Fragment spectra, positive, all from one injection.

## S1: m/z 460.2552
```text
'102.092': 100
'123.117': 16 (C9H15+)
'460.255': 16 (precursor)
'81.070': 6 (C6H9+)
'62.061': 5
'84.081': 4
'128.107': 4
```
Formula only (level 4): ion C22H38NO9+; adduct uncertain. Retention 3.1 min.

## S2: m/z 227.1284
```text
'227.128': 100 (precursor)
'97.101': 47 (C7H13+)
'125.096': 40 (C8H13O+)
'189.113': 23 (C9H17O4+ (C3H2 lost))
'67.055': 17 (C5H7+)
'107.086': 12 (C8H11+)
'79.055': 11 (C6H7+)
'55.055': 10 (C4H7+)
'83.086': 5 (C6H11+)
'135.081': 4 (C9H11O+ (C3H8O3 lost))
'109.102': 4 (C8H13+)
'171.102': 4 (C9H15O3+ (C3H4O lost))
'86.097': 3
'81.070': 3 (C6H9+)
'55.019': 3 (C3H3O+)
```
Ion formula C12H19O4+; adduct and structure open. (p = 0.99). Retention 3.1 min.

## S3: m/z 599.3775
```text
'286.176': 100 (C13H24N3O4+)
'70.066': 65 (C4H8N+)
'183.149': 48 (C10H19N2O+)
'187.145': 41 (C9H19N2O2+)
'211.145': 33 (C11H19N2O2+)
'215.140': 30 (C10H19N2O3+)
'86.097': 10 (C5H12N+)
'72.081': 5 (C4H10N+)
'189.124': 5 (C8H17N2O3+)
'446.743': 3
'287.179': 3
'66.007': 2
```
C28H51N6O8+; most likely C28H50N6O8 as [M+H]+. No structure assigned. Likely class: Polypeptides. (p = 0.99). Retention 3.2 min.

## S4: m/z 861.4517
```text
'70.066': 100 (C4H8N+)
'126.055': 56 (C6H8NO2+)
'98.060': 42 (C5H8NO+)
'279.134': 40 (C14H19N2O4+)
'195.113': 27 (C10H15N2O2+)
'376.189': 27 (C20H22N7O+)
'167.119': 15 (C9H15N2O+)
'473.241': 12
'136.076': 5 (C8H10NO+)
'592.839': 4
'280.137': 4
'653.885': 4
'696.686': 4
'377.194': 3
'376.229': 3
'284.834': 3
'143.913': 3
'237.987': 3
```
C44H61N8O10+; most likely C44H60N8O10 as [M+H]+. No structure assigned. (p = 0.92). Retention 3.3 min.
Ranked candidates for C44H60N8O10 [M+H]+: O=C(O)C(Cc1ccc(O)cc1)NC(=O)C1CCCN1C(=O)C1CCCN1C(=O)C1CCCN1C(=O)C1CCCN1C(=O)C1CCCN1C(=O)C1CCCN1C(=O)C1CCCN1 (in silico): 22% | something else: 78%

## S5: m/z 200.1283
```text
'154.123': 100 (C9H16NO+ (CH2O2 lost))
'200.128': 48 (precursor)
'112.112': 32 (C7H14N+ (C3H4O3 lost))
'158.118': 22 (C8H16NO2+ (C2H2O lost))
'74.097': 17 (C4H12N+)
'96.081': 11 (C6H10N+)
'176.981': 9
'72.081': 9 (C4H10N+)
'95.086': 7 (C7H11+)
'100.076': 3
'136.112': 3
'55.055': 2
'142.087': 2
```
C10H18NO3+; most likely C10H17NO3 as [M+H]+. No structure assigned. Likely class: Carboxylic acids and derivatives. (p = 0.97). Retention 3.3 min.
Ranked candidates for C10H17NO3 [M+H]+: CC(=O)CC(C)=NC(C(=O)O)C(C)C (in silico): 15% | something else: 85%

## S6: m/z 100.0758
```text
'100.076': 100 (precursor)
'55.055': 59 (C4H7+ (CH3NO lost))
'83.049': 44 (C5H7O+ (NH3 lost))
'57.070': 44 (C4H9+ (HNCO lost))
'56.050': 7 (C3H6N+ (C2H4O lost))
'59.061': 5
'82.065': 4 (C5H8N+ (H2O lost))
'72.081': 3 (C4H10N+ (CO lost))
'58.961': 2
'56.965': 2
'56.058': 1
'60.045': 1
'53.003': 1
'58.074': 1
'88.005': 1
```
Ion formula C5H10NO+; adduct and structure open. (p = 1.00). Retention 3.4 min.

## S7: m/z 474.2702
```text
'260.150': 100 (C12H22NO5+)
'123.117': 38 (C9H15+)
'474.268': 34 (precursor)
'81.070': 16 (C6H9+)
'115.039': 11 (C5H7O3+)
'220.119': 10 (C9H18NO5+)
'159.065': 8 (C7H11O4+)
'146.118': 7 (C7H16NO2+)
'89.060': 7 (C4H9O2+)
'70.066': 6 (C4H8N+)
'151.015': 5
'239.014': 5
'87.044': 5 (C4H7O2+)
'78.904': 4
'53.942': 4
```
Ion formula C23H40NO9+; adduct and structure open. (p = 0.94). Retention 3.4 min.

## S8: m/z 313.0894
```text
'313.090': 100 (precursor)
'151.076': 58 (C9H11O2+)
'155.032': 40 (C5H8NaO4+)
'159.066': 34 (C7H11O4+)
'137.060': 26 (C8H9O2+)
'181.047': 14 (C7H10NaO4+)
'189.091': 10
'292.249': 8
'221.098': 8
'230.105': 8
'109.085': 6
```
C12H18NaO8+; most likely C12H18O8 as [M+Na]+. No structure assigned. (p = 0.95). Retention 3.6 min.
Ranked candidates for C12H18O8 [M+Na]+: COC(=O)CCC(=O)OCCOC(=O)CCC(=O)OC: 19% | 2-(2-acetyloxypropanoyloxy)ethyl 2-acetyloxypropanoate, CC(=O)OC(C)C(=O)OCCOC(=O)C(C)OC(C)=O: 18% | 2,3-diacetyloxypropyl 2-acetyloxypropanoate, CC(=O)OCC(COC(=O)C(C)OC(C)=O)OC(C)=O: 11% | 5-[2-(4-carboxybutanoyloxy)ethoxy]-5-oxopentanoic acid, O=C(O)CCCC(=O)OCCOC(=O)CCCC(=O)O: 7% | 2-(3-acetyloxypropanoyloxy)ethyl 3-acetyloxypropanoate, CC(=O)OCCC(=O)OCCOC(=O)CCOC(C)=O: 4% | something else: 41%

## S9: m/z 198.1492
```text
'91.054': 100 (C7H7+)
'174.986': 20
'74.097': 18 (C4H12N+)
'198.149': 10 (precursor)
'100.076': 7 (C5H10NO+ (C6H10O lost))
'91.902': 5
'148.176': 4
```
Ion formula C11H20NO2+; adduct and structure open. (p = 0.99). Retention 3.6 min.

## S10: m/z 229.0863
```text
'151.039': 100 (C8H7O3+ (C6H6 lost))
'229.086': 75 (precursor)
'105.034': 52 (C7H5O+)
```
Ion formula C14H13O3+; adduct and structure open. (p = 1.00). Retention 3.7 min.

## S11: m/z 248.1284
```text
'202.123': 100 (C13H16NO+ (CH2O2 lost))
'248.128': 96 (precursor)
'160.112': 88 (C11H14N+ (C3H4O3 lost))
'206.118': 61 (C12H16NO2+ (C2H2O lost))
'120.081': 18 (C8H10N+)
'110.061': 14 (C6H8NO+)
'144.081': 14 (C10H10N+)
'131.050': 13 (C9H7O+)
'184.113': 8 (C13H14N+ (CH2O2 + H2O lost))
'149.060': 7 (C9H9O2+ (C5H9NO lost))
'84.960': 7
'207.121': 7
'192.911': 6
'203.127': 5
'107.050': 5 (C7H7O+)
'103.054': 5 (C8H7+)
'100.076': 5 (C5H10NO+)
'124.087': 4
'124.061': 4
'224.929': 4
'96.081': 3
'190.043': 3
```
C14H18NO3+; most likely C14H17NO3 as [M+H]+. No structure assigned. (p = 0.98). Retention 4.0 min.
Ranked candidates for C14H17NO3 [M+H]+: 2-(4-oxopent-2-en-2-ylamino)-3-phenylpropanoic acid, CC(=O)C=C(C)NC(Cc1ccccc1)C(=O)O: 44% | something else: 56%

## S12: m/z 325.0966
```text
'156.012': 100 (C6H6NO2S+)
'325.097': 62 (precursor)
'142.061': 33 (C5H8N3O2+)
'170.093': 15 (C7H12N3O2+)
'108.045': 15 (C6H6NO+)
'297.067': 9 (C11H13N4O4S+ (C2H4 lost))
'231.088': 8 (C11H11N4O2+ (C2H6O2S lost))
'94.942': 8
'157.014': 7
'60.951': 6
```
C13H17N4O4S+; most likely C13H16N4O4S as [M+H]+. No structure assigned. Likely class: Benzene and substituted derivatives. (p = 0.98). Retention 4.1 min.
Ranked candidates for C13H16N4O4S [M+H]+: CCOc1nc(NS(=O)(=O)c2ccc(N)cc2)cc(OC)n1 (in silico): 9% | CCOc1cc(NS(=O)(=O)c2ccc(N)cc2)nc(OC)n1 (in silico): 5% | CCOc1cc(OC)nc(NS(=O)(=O)c2ccc(N)cc2)n1 (in silico): 3% | something else: 83%

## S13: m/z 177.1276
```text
'177.128': 100 (precursor)
'159.117': 31 (C12H15+ (H2O lost))
'119.049': 24 (C8H7O+ (C4H10 lost))
'133.101': 22 (C10H13+ (C2H4O lost))
'93.070': 22 (C7H9+ (C5H8O lost))
'91.054': 21 (C7H7+ (C5H10O lost))
'135.117': 10 (C10H15+ (C2H2O lost))
'149.133': 9 (C11H17+ (CO lost))
'81.070': 9 (C6H9+ (C6H8O lost))
'121.101': 9 (C9H13+ (C3H4O lost))
'85.029': 8
'95.086': 7 (C7H11+ (C5H6O lost))
'131.086': 7 (C10H11+ (C2H6O lost))
'172.953': 6
'58.066': 6
'135.081': 6 (C9H11O+ (C3H6 lost))
'109.029': 6
'107.086': 6 (C8H11+ (C4H6O lost))
'163.995': 5
'67.055': 5 (C5H7+)
'99.044': 5
'153.092': 5
```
Ion formula C12H17O+; adduct and structure open. (p = 1.00). Retention 4.4 min.

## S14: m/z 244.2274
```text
'226.217': 100 (C14H28NO+ (H2O lost))
'244.228': 44 (precursor)
'100.076': 20 (C5H10NO+)
'227.220': 11
'86.060': 7 (C4H8NO+)
'57.071': 2
'104.071': 2
```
C14H30NO2+; most likely C14H29NO2 as [M+H]+. No structure assigned. (p = 0.95). Retention 4.4 min.

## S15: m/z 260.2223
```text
'260.222': 100 (precursor)
'116.071': 66 (C5H10NO2+)
'102.055': 21 (C4H8NO2+)
'242.212': 4 (C14H28NO2+ (H2O lost))
'216.170': 3
'236.920': 3
'59.050': 3
'102.866': 2
'129.885': 2
'216.150': 2
'74.923': 2
'52.944': 2
```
C14H30NO3+; most likely C14H29NO3 as [M+H]+. No structure assigned. (p = 0.88). Retention 4.4 min.

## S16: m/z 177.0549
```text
'149.024': 100 (C8H5O3+ (C2H4 lost))
'121.102': 23
'177.055': 21 (precursor)
'85.029': 19 (C4H5O2+ (C6H4O lost))
'107.086': 17
'109.029': 16 (C6H5O2+ (C4H4O lost))
'99.044': 13
'119.049': 7 (C8H7O+ (C2H2O2 lost))
'95.086': 7
'149.060': 6 (C9H9O2+ (CO lost))
'93.070': 6 (C7H9+ (C3O3 lost))
'69.034': 6 (C4H5O+)
'153.938': 5
'141.054': 5
'88.022': 5
'97.029': 4 (C5H5O2+ (C5H4O lost))
'121.029': 4 (C7H5O2+ (C3H4O lost))
'81.034': 4
'58.066': 4
'91.054': 4
'121.065': 4
'75.045': 3
```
Ion formula C10H9O3+; adduct and structure open. (p = 0.98). Retention 5.0 min.

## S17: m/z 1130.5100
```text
'155.070': 100 (C8H11O3+)
'141.055': 23 (C7H9O3+)
'173.081': 10 (C8H13O4+)
'99.044': 9 (C5H7O2+)
'95.049': 6 (C6H7O+)
'91.909': 6
'724.894': 6
'475.020': 5 (C13H15O19+)
'558.773': 5
'109.028': 5 (C6H5O2+)
'771.697': 5
'402.690': 5
'120.037': 5
'75.044': 4 (C3H7O2+)
'265.304': 4
'52.909': 4
```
Ion formula C46H84NO30+; adduct and structure open. This ion alone may not settle the call. (p = 0.95). Retention 5.2 min.

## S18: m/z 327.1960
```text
'159.081': 100 (C11H11O+)
'327.196': 76 (precursor)
'267.174': 20 (C19H23O+ (C2H4O2 lost))
'185.097': 13 (C13H13O+)
'252.152': 11 (C18H20O+•)
'157.101': 6 (C12H13+)
'160.084': 6
'161.096': 3
'139.039': 2
'95.016': 2
'145.065': 2
```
Tentative composition C21H27O3+. (p = 0.89). Retention 5.4 min.

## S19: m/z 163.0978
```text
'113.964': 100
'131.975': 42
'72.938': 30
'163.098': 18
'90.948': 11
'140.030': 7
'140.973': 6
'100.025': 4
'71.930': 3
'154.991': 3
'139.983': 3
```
No annotation. Retention 5.5 min.

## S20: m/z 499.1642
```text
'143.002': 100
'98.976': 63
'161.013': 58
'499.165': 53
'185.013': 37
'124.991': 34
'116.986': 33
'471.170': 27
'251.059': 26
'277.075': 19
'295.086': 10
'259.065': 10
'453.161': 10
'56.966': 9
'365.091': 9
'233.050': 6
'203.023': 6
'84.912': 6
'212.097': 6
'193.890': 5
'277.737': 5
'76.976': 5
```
Unassigned. Retention 5.6 min.

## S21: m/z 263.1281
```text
'95.049': 100 (C6H7O+)
'113.060': 53 (C6H9O2+)
'133.065': 29 (C9H9O+)
'84.960': 11
'263.129': 9 (precursor)
'95.086': 6 (C7H11+)
'153.820': 5
'67.055': 5 (C5H7+)
'169.992': 5
'109.101': 4 (C8H13+)
'97.067': 4
'121.085': 4
```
Ion formula C15H19O4+; adduct and structure open. (p = 1.00). Retention 5.8 min.

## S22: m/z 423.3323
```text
'89.060': 100 (C4H9O2+)
'71.086': 47 (C5H11+)
'133.086': 45 (C6H13O3+)
'85.102': 44 (C6H13+)
'57.070': 40 (C4H9+)
'59.050': 17 (C3H7O+)
'83.086': 11 (C6H11+)
'145.990': 7
'250.768': 7
'142.150': 7
'119.111': 6
```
C22H47O7+; most likely C22H46O7 as [M+H]+. No structure assigned. (p = 0.91). Retention 6.0 min.

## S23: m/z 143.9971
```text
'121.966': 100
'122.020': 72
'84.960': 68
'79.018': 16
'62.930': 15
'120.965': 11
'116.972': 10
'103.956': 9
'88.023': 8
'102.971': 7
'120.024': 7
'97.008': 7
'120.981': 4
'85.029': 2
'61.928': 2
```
Unknown. Retention 6.1 min.

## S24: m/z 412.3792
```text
'412.379': 100 (precursor)
'312.290': 89 (C19H38NO2+)
'255.232': 54 (C16H31O2+)
'62.061': 19 (C2H8NO+)
'102.092': 18 (C5H12NO+)
'85.065': 14 (C5H9O+)
'272.259': 13 (C16H34NO2+)
'312.324': 6
'313.292': 6
'133.086': 5
'57.070': 5 (C4H9+)
'89.060': 5
'81.070': 4 (C6H9+)
'250.174': 3
'146.877': 3
'79.933': 3
'71.087': 2
```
C25H50NO3+; most likely C25H49NO3 as [M+H]+. No structure assigned. Likely class: Fatty Acyls. (p = 0.87). Retention 6.5 min.
Ranked candidates for C25H49NO3 [M+H]+: CCCCCCCCCCCCCC(=O)OCCN1C(C)(C)CC(O)CC1(C)C (in silico): 18% | something else: 82%

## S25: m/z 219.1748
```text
'219.175': 100 (precursor)
'57.071': 19 (C4H9+)
'163.112': 8 (C11H15O+ (C4H8 lost))
'135.117': 3 (C10H15+ (C5H8O lost))
'203.143': 2 (C14H19O+ (CH4 lost))
'177.113': 2
'109.102': 2 (C8H13+)
'100.056': 2
'58.992': 1
```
C15H23O+; most likely C15H22O as [M+H]+. No structure assigned. (p = 0.91). Retention 6.5 min.
Ranked candidates: 3,5-Di-tert-butylbenzaldehyde, CC(C)(C)c1cc(C=O)cc(C(C)(C)C)c1 as [M+H]+: 35% | 3,5-Di-tert-butyl-4-hydroxybenzyl alcohol, CC(C)(C)c1cc(CO)cc(C(C)(C)C)c1O as [M+H-H2O]+: 8% | something else: 57%

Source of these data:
Species: Homo sapiens
Instrument: Q Exactive
This injection: material: saliva; extract: 80% methanol; time: waking
Title: SEED - Saliva Dataset
